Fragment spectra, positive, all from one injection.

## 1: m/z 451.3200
#1 {451.3203, 100} [C30H43O3+ precursor]
#2 {433.3098, 57} [C30H41O2+ (loss of H2O)]
#3 {405.3152, 77} [C29H41O+ (loss of CH2O2)]
#4 {201.1637, 36} [C15H21+]
#5 {199.1481, 42} [C15H19+]
#6 {189.1637, 31} [C14H21+]
#7 {187.1480, 48} [C14H19+]
#8 {175.1481, 39} [C13H19+]
#9 {159.1168, 36} [C12H15+]
#10 {119.0857, 37} [C9H11+]
Interpretation: [M+H]+, C30H42O3, CC(C)=CC1C=C(C2CCC3(C)C4=CCC5C(C)(C)C(=O)CCC5(C)C4CCC23C)C(=O)O1, Dysolenticin B [level 2] Stereochemistry is not determined. tR 237 s.

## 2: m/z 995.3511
#1 {995.3511, 79} [C48H60NaO21+ precursor]
#2 {637.2278, 9}
#3 {453.1549, 7} [C25H25O8+]
#4 {440.1461, 12}
#5 {203.0535, 6} [C6H12NaO6+]
#6 {201.0379, 8} [C6H10NaO6+]
#7 {185.0421, 31} [C6H10NaO5+]
#8 {175.0366, 100} [C8H8NaO3+]
#9 {113.0216, 5} [C3H6NaO3+]
#10 {95.0110, 7} [C3H4NaO2+]
Interpretation: Likely formula C48H60O21 ([M+Na]+, ion C48H60NaO21+). Likely class: Lignan glycosides. (p = 0.92). tR 229 s.
Possible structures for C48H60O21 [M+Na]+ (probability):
- COc1cc(C(O)C(CO)Oc2c(OC)cc(C3OCC4C(c5cc(OC)c(OC(COC6OC(CO)C(O)C(O)C6O)C(O)c6ccc(O)c(OC)c6)c(OC)c5)OCC34)cc2OC)ccc1O (in silico) (9%)
- COc1cc(C(O)C(CO)Oc2c(OC)cc(C3OCC4C(c5cc(OC)c(OC(CO)C(OC6OC(CO)C(O)C(O)C6O)c6ccc(O)c(OC)c6)c(OC)c5)OCC34)cc2OC)ccc1O (in silico) (3%)
- none of these (88%)

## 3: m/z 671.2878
#1 {671.2858, 100} [C30H48NaO15+ precursor]
#2 {627.2982, 23} [C29H48NaO13+ (loss of CO2)]
#3 {491.2260, 15} [C24H36NaO9+]
#4 {407.2400, 45} [C21H36NaO6+]
#5 {405.2243, 43} [C21H34NaO6+]
#6 {289.0526, 43} [C9H14NaO9+]
#7 {287.0370, 32} [C9H12NaO9+]
#8 {245.0631, 15} [C8H14NaO7+]
#9 {109.1015, 15} [C8H13+]
#10 {95.0860, 20} [C7H11+]
Interpretation: Likely formula C30H48O15 ([M+Na]+, ion C30H48NaO15+). (p = 0.98). tR 231 s.

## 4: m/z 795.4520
#1 {469.3311, 38} [C30H45O4+]
#2 {451.3205, 42} [C30H43O3+]
#3 {433.3097, 24} [C30H41O2+]
#4 {405.3152, 48} [C29H41O+]
#5 {237.1637, 24} [C18H21+]
#6 {201.1638, 22} [C15H21+]
#7 {189.1637, 27} [C14H21+]
#8 {187.1481, 31} [C14H19+]
#9 {129.0547, 36} [C6H9O3+]
#10 {85.0289, 100} [C4H5O2+]
Interpretation: Likely formula C42H66O14 ([M+H]+, ion C42H67O14+). (p = 0.91). tR 238 s.

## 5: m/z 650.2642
#1 {209.1536, 46} [C13H21O2+]
#2 {191.1430, 100} [C13H19O+]
#3 {173.1325, 10} [C13H17+]
#4 {159.0287, 6} [C6H7O5+]
#5 {147.1169, 13} [C11H15+]
#6 {135.0806, 5} [C9H11O+]
#7 {127.0391, 12} [C6H7O3+]
#8 {125.0962, 5} [C8H13O+]
#9 {105.0186, 6} [C3H5O4+]
#10 {85.0290, 10} [C4H5O2+]
Interpretation: Likely formula C28H40O16 ([M+NH4]+, ion C28H44NO16+). (p = 0.98). tR 230 s.

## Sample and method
Sample origin: Stachytarpheta cayennensis
Instrument: Q Exactive
Method: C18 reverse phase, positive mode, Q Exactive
Material: plant
Extract: methanol-water (4:1)
Latitude and longitude as deposited: 21.62 N, 158.01 W
Study: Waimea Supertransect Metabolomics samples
